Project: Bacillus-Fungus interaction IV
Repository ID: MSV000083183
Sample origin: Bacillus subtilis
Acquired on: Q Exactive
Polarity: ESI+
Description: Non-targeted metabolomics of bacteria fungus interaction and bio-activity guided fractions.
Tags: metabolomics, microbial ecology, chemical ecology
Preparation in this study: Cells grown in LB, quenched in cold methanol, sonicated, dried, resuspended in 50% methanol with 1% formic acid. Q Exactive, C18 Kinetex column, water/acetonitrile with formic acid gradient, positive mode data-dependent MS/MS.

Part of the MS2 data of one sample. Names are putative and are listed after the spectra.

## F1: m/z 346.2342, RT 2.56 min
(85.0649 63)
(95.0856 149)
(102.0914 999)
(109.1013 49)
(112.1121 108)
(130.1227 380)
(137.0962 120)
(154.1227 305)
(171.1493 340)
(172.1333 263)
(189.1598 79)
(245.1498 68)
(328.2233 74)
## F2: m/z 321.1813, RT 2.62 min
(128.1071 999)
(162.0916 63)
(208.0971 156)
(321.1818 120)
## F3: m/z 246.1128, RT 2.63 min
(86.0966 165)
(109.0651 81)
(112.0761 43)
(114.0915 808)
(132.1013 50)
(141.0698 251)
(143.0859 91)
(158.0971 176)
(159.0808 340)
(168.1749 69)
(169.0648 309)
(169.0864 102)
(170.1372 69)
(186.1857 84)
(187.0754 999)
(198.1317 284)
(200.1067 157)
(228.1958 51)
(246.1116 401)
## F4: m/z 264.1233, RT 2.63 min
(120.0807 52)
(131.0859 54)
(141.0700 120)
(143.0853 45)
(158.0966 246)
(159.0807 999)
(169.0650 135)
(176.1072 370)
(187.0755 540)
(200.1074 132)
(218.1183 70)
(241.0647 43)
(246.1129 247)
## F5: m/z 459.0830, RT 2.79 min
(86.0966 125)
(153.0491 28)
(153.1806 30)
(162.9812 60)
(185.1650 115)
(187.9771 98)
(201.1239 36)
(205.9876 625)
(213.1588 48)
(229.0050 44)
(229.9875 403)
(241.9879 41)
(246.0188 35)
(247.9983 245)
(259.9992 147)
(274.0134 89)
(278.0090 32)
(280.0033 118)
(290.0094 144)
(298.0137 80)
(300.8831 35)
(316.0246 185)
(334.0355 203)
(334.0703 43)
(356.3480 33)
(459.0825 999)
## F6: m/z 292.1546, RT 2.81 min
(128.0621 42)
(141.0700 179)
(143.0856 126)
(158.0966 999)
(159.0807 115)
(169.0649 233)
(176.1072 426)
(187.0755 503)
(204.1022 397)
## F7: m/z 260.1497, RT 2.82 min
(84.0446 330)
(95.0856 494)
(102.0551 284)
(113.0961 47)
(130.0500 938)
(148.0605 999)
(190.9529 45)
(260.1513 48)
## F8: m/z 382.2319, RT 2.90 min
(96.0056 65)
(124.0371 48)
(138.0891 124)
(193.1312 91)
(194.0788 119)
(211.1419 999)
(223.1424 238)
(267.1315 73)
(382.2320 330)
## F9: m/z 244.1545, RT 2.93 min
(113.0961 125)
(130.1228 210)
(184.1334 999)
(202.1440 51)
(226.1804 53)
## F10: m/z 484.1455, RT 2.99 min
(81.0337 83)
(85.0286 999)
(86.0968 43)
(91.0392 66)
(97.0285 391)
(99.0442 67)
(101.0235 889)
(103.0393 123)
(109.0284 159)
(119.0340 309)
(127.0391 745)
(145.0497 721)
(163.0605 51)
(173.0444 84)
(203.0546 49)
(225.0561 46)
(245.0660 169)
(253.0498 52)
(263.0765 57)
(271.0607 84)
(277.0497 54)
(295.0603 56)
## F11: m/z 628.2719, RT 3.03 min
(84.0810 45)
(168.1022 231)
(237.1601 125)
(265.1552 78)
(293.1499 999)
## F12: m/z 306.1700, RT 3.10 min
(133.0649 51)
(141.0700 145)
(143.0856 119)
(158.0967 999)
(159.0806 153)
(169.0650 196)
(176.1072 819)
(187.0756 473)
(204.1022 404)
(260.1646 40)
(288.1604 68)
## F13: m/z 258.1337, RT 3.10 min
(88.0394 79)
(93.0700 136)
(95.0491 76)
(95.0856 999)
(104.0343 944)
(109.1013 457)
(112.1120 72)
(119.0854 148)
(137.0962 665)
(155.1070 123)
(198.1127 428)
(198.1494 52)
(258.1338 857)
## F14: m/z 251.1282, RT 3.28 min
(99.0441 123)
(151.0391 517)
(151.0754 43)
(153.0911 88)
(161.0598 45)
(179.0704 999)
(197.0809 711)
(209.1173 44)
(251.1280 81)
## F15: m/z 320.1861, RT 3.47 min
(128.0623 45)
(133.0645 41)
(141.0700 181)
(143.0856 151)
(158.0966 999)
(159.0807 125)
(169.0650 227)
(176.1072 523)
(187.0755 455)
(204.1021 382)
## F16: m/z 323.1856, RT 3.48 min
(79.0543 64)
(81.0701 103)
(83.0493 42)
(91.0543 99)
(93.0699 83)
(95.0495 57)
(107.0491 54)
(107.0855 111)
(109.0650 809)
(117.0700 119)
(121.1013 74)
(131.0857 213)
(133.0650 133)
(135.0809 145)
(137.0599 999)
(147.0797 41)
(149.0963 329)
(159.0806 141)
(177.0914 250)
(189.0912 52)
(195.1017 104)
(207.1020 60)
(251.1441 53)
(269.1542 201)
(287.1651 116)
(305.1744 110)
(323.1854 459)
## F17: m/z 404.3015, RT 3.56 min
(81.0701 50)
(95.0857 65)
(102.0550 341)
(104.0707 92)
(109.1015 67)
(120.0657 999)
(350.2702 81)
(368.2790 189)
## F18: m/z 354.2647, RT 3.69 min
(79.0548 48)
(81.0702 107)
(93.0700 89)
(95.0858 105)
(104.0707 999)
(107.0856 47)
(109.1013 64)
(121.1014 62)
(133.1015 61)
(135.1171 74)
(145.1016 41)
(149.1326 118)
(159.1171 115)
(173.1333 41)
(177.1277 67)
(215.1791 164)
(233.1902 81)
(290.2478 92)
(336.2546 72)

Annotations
F1 (346.2342): Ion C16H32N3O5+, likely [M+H]+ of C16H31N3O5; structure open. Class: Carboxylic acids and derivatives.
Peak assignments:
328.2233 C16H30N3O4+
245.1498 C11H21N2O4+
189.1598 C9H21N2O2+
172.1333 C9H18NO2+
171.1493 C9H19N2O+
154.1227 C9H16NO+
137.0962 C9H13O+
130.1227 C7H16NO+
112.1121 C7H14N+
109.1013 C8H13+
102.0914 C5H12NO+
95.0856 C7H11+
85.0649 C5H9O+
F2 (321.1813): Ion C17H25N2O4+, likely [M+H]+ of C17H24N2O4; structure open. Class: Carboxylic acids and derivatives.
Peak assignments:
321.1818 C17H25N2O4+ precursor
208.0971 C11H14NO3+
162.0916 C10H12NO+
128.1071 C7H14NO+
Structure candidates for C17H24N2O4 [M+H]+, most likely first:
0.14 CC(=O)NC(CC(C)C)C(=O)NC(Cc1ccccc1)C(=O)O
0.86 not listed
F3 (246.1128): Ion formula C14H16NO3+; adduct and structure open.
Peak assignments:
246.1116 C14H16NO3+ precursor
200.1067 C13H14NO+
187.0754 C12H11O2+
169.0864 C9H13O3+
169.0648 C12H9O+
159.0808 C11H11O+
158.0971 C11H12N+
143.0859 C11H11+
141.0698 C11H9+
114.0915 C6H12NO+
112.0761 C6H10NO+
109.0651 C7H9O+
F4 (264.1233): Ion C14H18NO4+, likely [M+H]+ of C14H17NO4; structure open. Class: Carboxylic acids and derivatives.
Peak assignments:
246.1129 C14H16NO3+
218.1183 C13H16NO2+
200.1074 C13H14NO+
187.0755 C12H11O2+
176.1072 C11H14NO+
169.0650 C12H9O+
159.0807 C11H11O+
158.0966 C11H12N+
143.0853 C11H11+
141.0700 C11H9+
131.0859 C10H11+
120.0807 C8H10N+
F5 (459.0830): No annotation.
F6 (292.1546): Ion C16H22NO4+, likely [M+H]+ of C16H21NO4; structure open.
Peak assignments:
204.1022 C12H14NO2+
187.0755 C12H11O2+
176.1072 C11H14NO+
159.0807 C11H11O+
158.0966 C11H12N+
143.0856 C11H11+
141.0700 C11H9+
F7 (260.1497): Ion C12H22NO5+, likely [M+H]+ of C12H21NO5; structure open. Class: Carboxylic acids and derivatives.
Peak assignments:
260.1513 C12H22NO5+ precursor
148.0605 C5H10NO4+
130.0500 C5H8NO3+
113.0961 C7H13O+
102.0551 C4H8NO2+
95.0856 C7H11+
84.0446 C4H6NO+
Structure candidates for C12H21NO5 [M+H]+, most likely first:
0.13 CC(C)CCCC(=O)NC(CCC(=O)O)C(=O)O (in silico)
0.04 Glu-C7:0, CCCCCCC(=O)NC(CCC(=O)O)C(=O)O (in silico)
0.03 CCC(C)CCC(=O)NC(CCC(=O)O)C(=O)O (in silico)
0.80 not listed
F8 (382.2319): Ion C17H33N3NaO5+, likely [M+Na]+ of C17H33N3O5; structure open.
Peak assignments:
382.2320 C17H33N3NaO5+ precursor
267.1315 C11H20N2NaO4+
223.1424 C10H20N2NaO2+
211.1419 C9H20N2NaO2+
194.0788 C8H13NNaO3+
193.1312 C9H18N2NaO+
138.0891 C6H13NNaO+
124.0371 C4H7NNaO2+
96.0056 C2H3NNaO2+
F9 (244.1545): Ion formula C12H22NO4+; adduct and structure open.
Peak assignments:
202.1440 C10H20NO3+
184.1334 C10H18NO2+
130.1228 C7H16NO+
113.0961 C7H13O+
F10 (484.1455): Ion C21H26NO12+, likely [M+NH4]+ of C21H22O12; structure open.
Peak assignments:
271.0607 C15H11O5+
263.0765 C10H15O8+
253.0498 C15H9O4+
245.0660 C10H13O7+
203.0546 C8H11O6+
173.0444 C7H9O5+
163.0605 C6H11O5+
145.0497 C6H9O4+
127.0391 C6H7O3+
119.0340 C4H7O4+
109.0284 C6H5O2+
103.0393 C4H7O3+
101.0235 C4H5O3+
99.0442 C5H7O2+
97.0285 C5H5O2+
91.0392 C3H7O3+
85.0286 C4H5O2+
81.0337 C5H5O+
F11 (628.2719): No confident match or formula.
F12 (306.1700): Ion C17H24NO4+, likely [M+H]+ of C17H23NO4; structure open.
Peak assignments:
288.1604 C17H22NO3+
260.1646 C16H22NO2+
204.1022 C12H14NO2+
187.0756 C12H11O2+
176.1072 C11H14NO+
159.0806 C11H11O+
158.0967 C11H12N+
143.0856 C11H11+
141.0700 C11H9+
133.0649 C9H9O+
F13 (258.1337): Ion C12H20NO5+, likely [M+H]+ of C12H19NO5; structure open. Class: Carboxylic acids and derivatives.
Peak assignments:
258.1338 C12H20NO5+ precursor
198.1127 C10H16NO3+
155.1070 C9H15O2+
137.0962 C9H13O+
119.0854 C9H11+
112.1120 C7H14N+
109.1013 C8H13+
104.0343 C3H6NO3+
95.0856 C7H11+
95.0491 C6H7O+
93.0700 C7H9+
88.0394 C3H6NO2+
F14 (251.1282): Ion C14H19O4+, likely [M+H]+ of C14H18O4; structure open.
Peak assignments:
251.1280 C14H19O4+ precursor
209.1173 C12H17O3+
197.0809 C10H13O4+
179.0704 C10H11O3+
161.0598 C10H9O2+
153.0911 C9H13O2+
151.0754 C9H11O2+
151.0391 C8H7O3+
99.0441 C5H7O2+
F15 (320.1861): Ion formula C18H26NO4+; adduct and structure open. Class: Carboxylic acids and derivatives.
Peak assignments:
204.1021 C12H14NO2+
187.0755 C12H11O2+
176.1072 C11H14NO+
169.0650 C12H9O+
159.0807 C11H11O+
158.0966 C11H12N+
143.0856 C11H11+
141.0700 C11H9+
133.0645 C9H9O+
F16 (323.1856): Ion formula C18H27O5+; adduct and structure open.
Peak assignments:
323.1854 C18H27O5+ precursor
305.1744 C18H25O4+
287.1651 C18H23O3+
269.1542 C18H21O2+
251.1441 C18H19O+
207.1020 C12H15O3+
195.1017 C11H15O3+
189.0912 C12H13O2+
177.0914 C11H13O2+
159.0806 C11H11O+
149.0963 C10H13O+
147.0797 C10H11O+
137.0599 C8H9O2+
135.0809 C9H11O+
133.0650 C9H9O+
131.0857 C10H11+
121.1013 C9H13+
117.0700 C9H9+
109.0650 C7H9O+
107.0855 C8H11+
107.0491 C7H7O+
95.0495 C6H7O+
93.0699 C7H9+
91.0543 C7H7+
83.0493 C5H7O+
81.0701 C6H9+
79.0543 C6H7+
F17 (404.3015): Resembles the [M+H]+ spectrum of 3-hydroxyhexadecanoyl homoserine (CCCCCCCCCCCCCC(O)CC(=O)NC(CCO)C(=O)O, m/z 374.2901); the precursor differs by +CH2O. That gives C21H41NO6 ([M+H]+). Treat the relationship as a lead only.
Peak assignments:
368.2790 C21H38NO4+
350.2702 C21H36NO3+
120.0657 C4H10NO3+
109.1015 C8H13+
104.0707 C4H10NO2+
102.0550 C4H8NO2+
95.0857 C7H11+
81.0701 C6H9+
F18 (354.2647): Ion C20H36NO4+, likely [M+H]+ of C20H35NO4; structure open. Class: Carboxylic acids and derivatives.
Peak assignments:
336.2546 C20H34NO3+
290.2478 C19H32NO+
233.1902 C16H25O+
177.1277 C12H17O+
173.1333 C13H17+
159.1171 C12H15+
149.1326 C11H17+
145.1016 C11H13+
135.1171 C10H15+
133.1015 C10H13+
121.1014 C9H13+
109.1013 C8H13+
107.0856 C8H11+
104.0707 C4H10NO2+
95.0858 C7H11+
93.0700 C7H9+
81.0702 C6H9+
79.0548 C6H7+
